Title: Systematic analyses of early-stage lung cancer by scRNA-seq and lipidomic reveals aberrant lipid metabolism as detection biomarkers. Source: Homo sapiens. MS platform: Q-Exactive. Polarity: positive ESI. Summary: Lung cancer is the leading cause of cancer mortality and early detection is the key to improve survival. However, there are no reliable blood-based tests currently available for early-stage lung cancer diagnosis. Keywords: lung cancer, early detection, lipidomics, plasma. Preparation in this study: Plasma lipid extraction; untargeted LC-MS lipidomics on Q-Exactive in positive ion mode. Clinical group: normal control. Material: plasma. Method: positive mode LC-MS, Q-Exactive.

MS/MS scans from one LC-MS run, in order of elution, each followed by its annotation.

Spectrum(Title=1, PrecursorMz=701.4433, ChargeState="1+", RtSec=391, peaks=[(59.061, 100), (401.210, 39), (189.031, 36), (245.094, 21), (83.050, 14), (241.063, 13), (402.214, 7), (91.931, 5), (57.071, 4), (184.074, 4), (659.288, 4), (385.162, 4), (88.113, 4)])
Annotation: No confident match or formula.

Spectrum(Title=2, PrecursorMz=511.4737, ChargeState="1+", RtSec=392, peaks=[(71.086, 100, "C5H11+"), (57.071, 68, "C4H9+"), (85.102, 65, "C6H13+"), (59.061, 60), (101.060, 40, "C5H9O2+"), (129.055, 36, "C6H9O3+"), (147.066, 31, "C6H11O4+"), (111.045, 28, "C6H7O2+"), (104.108, 27), (311.259, 24, "C19H35O3+"), (88.113, 10), (83.050, 10, "C5H7O+"), (99.118, 9, "C7H15+"), (86.097, 9)])
Annotation: Ion formula C32H63O4+; adduct and structure open. Likely class: Fatty Acyls.

Spectrum(Title=3, PrecursorMz=430.3903, ChargeState="1+", RtSec=393, peaks=[(430.390, 100, "C25H52NO4+ (precursor)"), (174.149, 93, "C9H20NO2+"), (297.279, 33, "C19H37O2+ (C6H15NO2 lost)"), (98.097, 32, "C6H12N+"), (156.139, 29, "C9H18NO+"), (59.061, 13), (71.086, 12, "C5H11+"), (175.029, 11), (173.033, 10), (116.108, 10, "C6H14NO+"), (132.007, 9), (95.086, 9, "C7H11+"), (57.071, 9, "C4H9+"), (132.991, 9)])
Annotation: C25H52NO4+; most likely C25H51NO4 as [M+H]+. No structure assigned. Likely class: Fatty Acyls.
Ranked candidates for C25H51NO4 [M+H]+: CCCCCCCCCCCCCCCC(=O)OC(C)CN(CC(C)O)CC(C)O (in silico), p=19% | none of these, p=81%

Spectrum(Title=4, PrecursorMz=354.2857, ChargeState="1+", RtSec=394, peaks=[(103.076, 100, "C5H11O2+"), (59.050, 22, "C3H7O+"), (87.045, 11, "C4H7O2+"), (175.133, 6, "C9H19O3+ (C8H21NO3 lost)"), (119.071, 4), (104.079, 4), (101.097, 3), (163.133, 3), (89.060, 3), (354.286, 2, "C17H40NO6+ (precursor)")])
Annotation: C17H40NO6+; most likely C17H36O6 as [M+NH4]+. No structure assigned. Likely class: Organooxygen compounds.
Ranked candidates for C17H36O6 [M+NH4]+: CCCCOCCOCCOCOCCOCCOCCCC, p=42% | none of these, p=58%

Spectrum(Title=5, PrecursorMz=341.3056, ChargeState="1+", RtSec=395, peaks=[(341.306, 100, "C21H41O3+ (precursor)"), (71.086, 37, "C5H11+"), (57.071, 35, "C4H9+"), (95.086, 27, "C7H11+"), (283.263, 24, "C18H35O2+ (C3H6O lost)"), (301.142, 21), (69.071, 21, "C5H9+"), (85.102, 20, "C6H13+"), (299.260, 16, "C18H35O3+ (C3H6 lost)"), (83.086, 15, "C6H11+"), (81.071, 14, "C6H9+"), (67.055, 13, "C5H7+"), (109.102, 13, "C8H13+"), (97.102, 13, "C7H13+")])
Annotation: Ion formula C21H41O3+; adduct and structure open. Likely class: Glycerolipids. Possibly formed in the source.
